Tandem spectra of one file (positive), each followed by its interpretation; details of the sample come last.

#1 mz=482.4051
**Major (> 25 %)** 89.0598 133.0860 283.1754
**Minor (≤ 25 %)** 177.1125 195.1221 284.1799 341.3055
Ion C25H56NO7+, likely [M+NH4]+ of C25H52O7; structure open. tR 7.2 min.
Peak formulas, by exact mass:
283.1754 C12H27O7+ (C13H29N lost)
Structure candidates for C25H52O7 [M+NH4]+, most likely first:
CCCCCCCCCCCCCOCCOCCOCCOCCOCCOCCO: 0.28
CCCCCCCCCCCC(C)OCCOCCOCCOCCOCCOCCO (in silico): 0.06
not listed: 0.66

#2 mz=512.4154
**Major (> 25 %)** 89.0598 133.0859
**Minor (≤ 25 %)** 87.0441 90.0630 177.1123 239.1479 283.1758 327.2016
Ion C26H58NO8+, likely [M+NH4]+ of C26H54O8; structure open. tR 6.8 min.
Peak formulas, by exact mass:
327.2016 C14H31O8+ (C12H27N lost)
177.1123 C8H17O4+
133.0859 C6H13O3+
89.0598 C4H9O2+
Structure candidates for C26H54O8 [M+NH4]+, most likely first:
Dodecylheptaglycol, CCCCCCCCCCCCOCCOCCOCCOCCOCCOCCOCCO: 0.30
CCCCCCCCCCC(C)OCCOCCOCCOCCOCCOCCOCCO (in silico): 0.05
not listed: 0.65

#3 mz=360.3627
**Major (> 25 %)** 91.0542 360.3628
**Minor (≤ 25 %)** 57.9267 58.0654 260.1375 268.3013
Cetalkonium, CCCCCCCCCCCCCCCC[N+](C)(C)Cc1ccccc1 or a close isomer (C25H46N, [M]+). tR 7.4 min.
Peak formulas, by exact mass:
360.3628 C25H46N+ precursor
268.3013 C18H38N+ (C7H8 lost)
91.0542 C7H7+
58.0654 C3H8N+
Structure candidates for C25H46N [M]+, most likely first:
Cetalkonium, CCCCCCCCCCCCCCCC[N+](C)(C)Cc1ccccc1: 0.96
not listed: 0.04

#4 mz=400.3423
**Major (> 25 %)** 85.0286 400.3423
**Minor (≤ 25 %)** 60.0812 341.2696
Ion formula C23H46NO4+; adduct and structure open. Likely class: Fatty Acyls. tR 6.9 min.
Peak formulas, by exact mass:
400.3423 C23H46NO4+ precursor
341.2696 C20H37O4+ (C3H9N lost)
85.0286 C4H5O2+
60.0812 C3H10N+

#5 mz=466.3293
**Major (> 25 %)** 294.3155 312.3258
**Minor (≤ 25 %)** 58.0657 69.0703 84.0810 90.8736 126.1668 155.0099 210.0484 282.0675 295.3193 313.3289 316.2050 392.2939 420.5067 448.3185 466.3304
Ion C23H49NO6P+, likely [M+H]+ of C23H48NO6P; structure open. tR 6.9 min.
Peak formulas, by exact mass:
466.3304 C23H49NO6P+ precursor
448.3185 C23H47NO5P+ (H2O lost)
312.3258 C20H42NO+ (C3H7O5P lost)
294.3155 C20H40N+ (C3H9O6P lost)
84.0810 C5H10N+
Structure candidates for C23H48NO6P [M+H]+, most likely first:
CCCCCCCCC=CCCCCCCCCNCCOP(=O)(O)OCC(O)CO (in silico): 0.09
not listed: 0.91

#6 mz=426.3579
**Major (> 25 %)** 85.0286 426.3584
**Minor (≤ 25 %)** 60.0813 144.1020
CAR 18:1, C25H47NO4, [M+H]+; acylcarnitine by its class-specific fragments. tR 7.3 min.
Peak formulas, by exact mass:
426.3584 C25H48NO4+ precursor
85.0286 C4H5O2+
60.0813 C3H10N+

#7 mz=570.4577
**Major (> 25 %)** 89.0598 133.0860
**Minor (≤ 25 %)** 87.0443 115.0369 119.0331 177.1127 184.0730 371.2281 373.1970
Ion C29H64NO9+, likely [M+NH4]+ of C29H60O9; structure open. tR 7.1 min.
Peak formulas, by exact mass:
371.2281 C16H35O9+ (C13H29N lost)
177.1127 C8H17O4+
133.0860 C6H13O3+
89.0598 C4H9O2+
87.0443 C4H7O2+
Structure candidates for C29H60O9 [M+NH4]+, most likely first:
CCCCCCCCCCCC(C)OCCOCCOCCOCCOCCOCCOCCOCCO: 0.26
CCCCCCCCCCCCCOCCOCCOCCOCCOCCOCCOCCOCCO: 0.14
CCCCCCCCCCC(CC)OCCOCCOCCOCCOCCOCCOCCOCCO (in silico): 0.04
CCCCCCC(CCCCCC)OCCOCCOCCOCCOCCOCCOCCOCCO (in silico): 0.03
not listed: 0.53

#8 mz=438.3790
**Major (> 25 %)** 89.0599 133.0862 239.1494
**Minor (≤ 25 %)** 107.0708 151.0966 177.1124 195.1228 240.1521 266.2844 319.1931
Ion C23H52NO6+, likely [M+NH4]+ of C23H48O6; structure open. Likely class: Organooxygen compounds. tR 7.2 min.
Peak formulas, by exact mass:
239.1494 C10H23O6+ (C13H29N lost)
Structure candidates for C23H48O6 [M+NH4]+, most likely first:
2-[2-[2-[2-(2-tridecoxyethoxy)ethoxy]ethoxy]ethoxy]ethanol, CCCCCCCCCCCCCOCCOCCOCCOCCOCCO: 0.14
CCCCCCCCCCCC(C)OCCOCCOCCOCCOCCO (in silico): 0.09
CCCCCCCC(CCCCC)OCCOCCOCCOCCOCCO: 0.03
not listed: 0.74

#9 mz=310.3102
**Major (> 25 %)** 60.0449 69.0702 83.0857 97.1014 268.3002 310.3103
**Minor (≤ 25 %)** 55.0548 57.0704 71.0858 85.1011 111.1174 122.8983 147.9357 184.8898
Ion formula C20H40NO+; adduct and structure open. tR 11.8 min.
Peak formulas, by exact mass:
310.3103 C20H40NO+ precursor
268.3002 C18H38N+ (C2H2O lost)
111.1174 C8H15+ (C12H25NO lost)
97.1014 C7H13+
85.1011 C6H13+
83.0857 C6H11+
71.0858 C5H11+
69.0702 C5H9+
60.0449 C2H6NO+
57.0704 C4H9+
55.0548 C4H7+
Structure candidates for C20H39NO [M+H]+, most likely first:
N-[(Z)-octadec-9-enyl]acetamide, CCCCCCCCC=CCCCCCCCCNC(C)=O: 0.30
not listed: 0.70

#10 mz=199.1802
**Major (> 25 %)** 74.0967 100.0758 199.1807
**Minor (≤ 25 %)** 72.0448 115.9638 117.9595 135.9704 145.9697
Ion C11H23N2O+, likely [M+H]+ of C11H22N2O; structure open. Likely class: Organic carbonic acids and derivatives. tR 6.8 min.
Peak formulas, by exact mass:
199.1807 C11H23N2O+ precursor
100.0758 C5H10NO+ (C6H13N lost)
74.0967 C4H12N+ (C7H11NO lost)
Structure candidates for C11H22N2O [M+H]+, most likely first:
3-cyclohexyl-1,1-diethylurea, CCN(CC)C(=O)NC1CCCCC1: 0.10
not listed: 0.90

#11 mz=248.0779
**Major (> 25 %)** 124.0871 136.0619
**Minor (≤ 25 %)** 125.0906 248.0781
Tentative composition C10H10N5O3+. tR 11.8 min.
Peak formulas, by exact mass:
248.0781 C10H10N5O3+ precursor
136.0619 C5H6N5+ (C5H4O3 lost)

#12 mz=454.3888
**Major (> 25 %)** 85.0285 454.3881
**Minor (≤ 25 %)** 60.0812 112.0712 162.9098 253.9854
Ion formula C27H52NO4+; adduct and structure open. tR 7.1 min.
Peak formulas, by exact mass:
454.3881 C27H52NO4+ precursor
85.0285 C4H5O2+
60.0812 C3H10N+

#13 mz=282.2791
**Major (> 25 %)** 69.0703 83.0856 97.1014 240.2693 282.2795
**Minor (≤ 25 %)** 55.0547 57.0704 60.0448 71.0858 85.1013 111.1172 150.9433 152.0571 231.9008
Ion formula C18H36NO+; adduct and structure open. May be an in-source fragment. tR 11.8 min.
Peak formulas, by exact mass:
282.2795 C18H36NO+ precursor
240.2693 C16H34N+ (C2H2O lost)
111.1172 C8H15+ (C10H21NO lost)
97.1014 C7H13+ (C11H23NO lost)
85.1013 C6H13+ (C12H23NO lost)
83.0856 C6H11+ (C12H25NO lost)
71.0858 C5H11+
69.0703 C5H9+
60.0448 C2H6NO+
57.0704 C4H9+
55.0547 C4H7+

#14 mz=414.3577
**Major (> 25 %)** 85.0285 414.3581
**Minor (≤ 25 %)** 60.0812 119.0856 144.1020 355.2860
Level 3: CAR 17:0 | C24H47NO4 | [M+H]+. tR 6.6 min.
Peak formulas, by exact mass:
414.3581 C24H48NO4+ precursor
355.2860 C21H39O4+ (C3H9N lost)
85.0285 C4H5O2+
60.0812 C3H10N+

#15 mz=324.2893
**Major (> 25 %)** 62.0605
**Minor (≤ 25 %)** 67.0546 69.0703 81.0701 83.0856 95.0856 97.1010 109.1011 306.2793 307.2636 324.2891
Lipid NAE 18:2 (C20H37NO2, [M+H]+); chains and positions are not fixed. tR 6.8 min.
Peak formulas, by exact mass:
324.2891 C20H38NO2+ precursor
95.0856 C7H11+
81.0701 C6H9+
69.0703 C5H9+
62.0605 C2H8NO+

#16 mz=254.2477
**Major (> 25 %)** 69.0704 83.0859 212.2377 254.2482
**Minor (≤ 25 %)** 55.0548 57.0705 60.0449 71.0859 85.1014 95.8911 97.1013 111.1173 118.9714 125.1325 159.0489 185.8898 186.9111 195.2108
Ion formula C16H32NO+; adduct and structure open. tR 11.8 min.
Peak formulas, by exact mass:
254.2482 C16H32NO+ precursor
212.2377 C14H30N+ (C2H2O lost)
125.1325 C9H17+ (C7H15NO lost)
111.1173 C8H15+ (C8H17NO lost)
97.1013 C7H13+ (C9H19NO lost)
85.1014 C6H13+ (C10H19NO lost)
83.0859 C6H11+ (C10H21NO lost)
71.0859 C5H11+ (C11H21NO lost)
69.0704 C5H9+ (C11H23NO lost)
60.0449 C2H6NO+ (C14H26 lost)
57.0705 C4H9+ (C12H23NO lost)
55.0548 C4H7+ (C12H25NO lost)

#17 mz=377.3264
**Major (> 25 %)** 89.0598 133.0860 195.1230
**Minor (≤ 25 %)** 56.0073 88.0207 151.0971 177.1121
Ion C21H45O5+, likely [M+H]+ of C21H44O5; structure open. Likely class: Organooxygen compounds. tR 7.2 min.
Peak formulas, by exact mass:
195.1230 C8H19O5+ (C13H26 lost)
151.0971 C6H15O4+
Structure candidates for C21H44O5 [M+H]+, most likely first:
2-[2-[2-(2-tridecoxyethoxy)ethoxy]ethoxy]ethanol, CCCCCCCCCCCCCOCCOCCOCCOCCO: 0.46
2-[2-[2-[2-(11-methyldodecoxy)ethoxy]ethoxy]ethoxy]ethanol, CC(C)CCCCCCCCCCOCCOCCOCCOCCO: 0.03
not listed: 0.51

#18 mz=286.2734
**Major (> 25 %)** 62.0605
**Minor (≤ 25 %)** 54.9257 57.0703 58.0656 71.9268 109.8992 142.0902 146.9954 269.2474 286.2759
Fragments are those of a N-acylethanolamine. Mass fits NAE 15:0, C17H35NO2, as [M+H]+. Branching and the place of the chain on the backbone are not determined. tR 6.7 min.
Peak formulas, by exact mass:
286.2759 C17H36NO2+ precursor
269.2474 C17H33O2+ (NH3 lost)
62.0605 C2H8NO+
58.0656 C3H8N+
57.0703 C4H9+

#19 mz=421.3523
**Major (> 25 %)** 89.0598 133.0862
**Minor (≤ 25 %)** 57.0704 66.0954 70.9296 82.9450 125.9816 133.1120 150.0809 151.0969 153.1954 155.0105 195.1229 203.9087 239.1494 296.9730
Ion C23H49O6+, likely [M+H]+ of C23H48O6; structure open. tR 7.2 min.
Peak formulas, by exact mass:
239.1494 C10H23O6+ (C13H26 lost)
195.1229 C8H19O5+
151.0969 C6H15O4+
Structure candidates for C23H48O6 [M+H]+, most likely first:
2-[2-[2-[2-(2-tridecoxyethoxy)ethoxy]ethoxy]ethoxy]ethanol, CCCCCCCCCCCCCOCCOCCOCCOCCOCCO: 0.16
CCCCCCCCCCCC(C)OCCOCCOCCOCCOCCO (in silico): 0.08
not listed: 0.76

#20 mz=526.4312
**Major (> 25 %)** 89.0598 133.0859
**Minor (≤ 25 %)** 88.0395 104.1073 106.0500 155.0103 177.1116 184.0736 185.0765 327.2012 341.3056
Ion C27H60NO8+, likely [M+NH4]+ of C27H56O8; structure open. tR 7.1 min.
Peak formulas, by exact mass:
327.2012 C14H31O8+ (C13H29N lost)
Structure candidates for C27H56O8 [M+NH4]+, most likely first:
CCCCCCCCCCCCCOCCOCCOCCOCCOCCOCCOCCO: 0.19
CCCCCCCCCCCC(C)OCCOCCOCCOCCOCCOCCOCCO (in silico): 0.10
not listed: 0.71

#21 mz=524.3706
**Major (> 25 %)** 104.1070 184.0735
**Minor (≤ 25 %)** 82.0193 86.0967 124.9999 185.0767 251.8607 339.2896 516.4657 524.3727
[M+H]+ of LPC 18:0, C26H54NO7P (rule-based lipid annotation). tR 7.1 min.
Peak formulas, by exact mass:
524.3727 C26H55NO7P+ precursor
184.0735 C5H15NO4P+
124.9999 C2H6O4P+
104.1070 C5H14NO+
86.0967 C5H12N+

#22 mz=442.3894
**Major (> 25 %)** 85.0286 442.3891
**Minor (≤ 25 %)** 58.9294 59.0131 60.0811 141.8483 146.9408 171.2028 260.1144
Ion formula C26H52NO4+; adduct and structure open. Likely class: Fatty Acyls. tR 7.3 min.
Peak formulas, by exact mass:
442.3891 C26H52NO4+ precursor
85.0286 C4H5O2+
60.0811 C3H10N+

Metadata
Organism or sample type: Mus musculus
Mass spectrometer: Q Exactive
Extract: methanol-water (1:1)
Method: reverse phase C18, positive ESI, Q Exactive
Data set: ABX 3D Mouse Plates 1-16
